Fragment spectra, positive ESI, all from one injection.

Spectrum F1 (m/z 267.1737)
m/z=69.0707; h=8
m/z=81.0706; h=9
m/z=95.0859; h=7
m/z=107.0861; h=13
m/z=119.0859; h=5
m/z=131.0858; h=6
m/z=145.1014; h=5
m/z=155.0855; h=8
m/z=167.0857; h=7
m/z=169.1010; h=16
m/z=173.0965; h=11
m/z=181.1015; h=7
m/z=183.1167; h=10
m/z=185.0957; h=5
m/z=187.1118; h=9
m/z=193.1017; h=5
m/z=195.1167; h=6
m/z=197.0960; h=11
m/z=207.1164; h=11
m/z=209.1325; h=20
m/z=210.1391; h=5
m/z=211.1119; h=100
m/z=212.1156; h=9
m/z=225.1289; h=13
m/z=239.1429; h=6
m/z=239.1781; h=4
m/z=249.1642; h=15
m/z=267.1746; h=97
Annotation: Ion formula C19H23O+; adduct and structure open. (p = 0.99). Retention time: 228 s.
Assigned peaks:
69.0707 = C5H9+
81.0706 = C6H9+
95.0859 = C7H11+
107.0861 = C8H11+
119.0859 = C9H11+
131.0858 = C10H11+
145.1014 = C11H13+
155.0855 = C12H11+
167.0857 = C13H11+
169.1010 = C13H13+
173.0965 = C12H13O+
181.1015 = C14H13+
183.1167 = C14H15+
185.0957 = C13H13O+
187.1118 = C13H15O+
193.1017 = C15H13+
195.1167 = C15H15+
197.0960 = C14H13O+
207.1164 = C16H15+
209.1325 = C16H17+
211.1119 = C15H15O+
239.1429 = C17H19O+
249.1642 = C19H21+
267.1746 = C19H23O+ (precursor)

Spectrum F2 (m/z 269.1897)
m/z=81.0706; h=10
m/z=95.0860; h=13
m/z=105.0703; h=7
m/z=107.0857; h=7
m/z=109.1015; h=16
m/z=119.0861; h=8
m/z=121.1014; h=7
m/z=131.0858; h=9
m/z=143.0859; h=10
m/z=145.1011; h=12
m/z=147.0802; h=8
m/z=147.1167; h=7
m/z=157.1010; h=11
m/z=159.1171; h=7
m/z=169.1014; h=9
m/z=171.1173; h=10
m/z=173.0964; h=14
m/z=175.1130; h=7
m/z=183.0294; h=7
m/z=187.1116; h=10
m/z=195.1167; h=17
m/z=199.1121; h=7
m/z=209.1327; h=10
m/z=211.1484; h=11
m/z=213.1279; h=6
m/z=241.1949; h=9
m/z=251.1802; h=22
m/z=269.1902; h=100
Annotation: Ion formula C19H25O+; adduct and structure open. (p = 1.00). Retention time: 225 s.
Assigned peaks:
81.0706 = C6H9+
95.0860 = C7H11+
105.0703 = C8H9+
107.0857 = C8H11+
109.1015 = C8H13+
119.0861 = C9H11+
121.1014 = C9H13+
131.0858 = C10H11+
143.0859 = C11H11+
145.1011 = C11H13+
147.0802 = C10H11O+
147.1167 = C11H15+
157.1010 = C12H13+
159.1171 = C12H15+
169.1014 = C13H13+
171.1173 = C13H15+
173.0964 = C12H13O+
175.1130 = C12H15O+
187.1116 = C13H15O+
195.1167 = C15H15+
199.1121 = C14H15O+
209.1327 = C16H17+
211.1484 = C16H19+
213.1279 = C15H17O+
241.1949 = C18H25+
251.1802 = C19H23+
269.1902 = C19H25O+ (precursor)

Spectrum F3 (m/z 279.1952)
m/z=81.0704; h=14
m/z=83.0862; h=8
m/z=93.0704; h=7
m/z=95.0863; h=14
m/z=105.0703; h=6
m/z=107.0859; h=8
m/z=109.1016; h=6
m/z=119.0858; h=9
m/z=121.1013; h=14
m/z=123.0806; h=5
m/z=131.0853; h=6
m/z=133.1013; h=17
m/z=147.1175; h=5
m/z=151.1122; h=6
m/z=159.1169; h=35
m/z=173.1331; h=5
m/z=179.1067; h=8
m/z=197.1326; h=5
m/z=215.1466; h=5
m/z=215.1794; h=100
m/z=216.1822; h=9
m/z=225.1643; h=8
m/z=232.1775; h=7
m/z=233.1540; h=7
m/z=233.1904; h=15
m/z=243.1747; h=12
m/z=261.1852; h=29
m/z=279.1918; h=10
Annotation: C17H27O3+; most likely C17H26O3 as [M+H]+. No structure assigned. (p = 0.75). Retention time: 227 s.
Assigned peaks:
81.0704 = C6H9+
83.0862 = C6H11+
93.0704 = C7H9+
95.0863 = C7H11+
105.0703 = C8H9+
107.0859 = C8H11+
109.1016 = C8H13+
119.0858 = C9H11+
121.1013 = C9H13+
123.0806 = C8H11O+
131.0853 = C10H11+
133.1013 = C10H13+
147.1175 = C11H15+
151.1122 = C10H15O+
159.1169 = C12H15+
173.1331 = C13H17+
179.1067 = C11H15O2+
197.1326 = C15H17+
215.1794 = C16H23+
225.1643 = C17H21+
233.1540 = C15H21O2+
233.1904 = C16H25O+
243.1747 = C17H23O+
261.1852 = C17H25O2+

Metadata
Source: Rattus norvegicus
Instrument: Q Exactive
Sample metadata: latitude and longitude as deposited: 42.06 N, 87.67 W; material: feces; treatment: control diet; time: time point 2; method: C18 reverse phase, positive mode, Q Exactive; extract: methanol-water methanol-water (1:1); strain: Sprague Dawley
Dataset: ONR Primary - Stool and Plasma
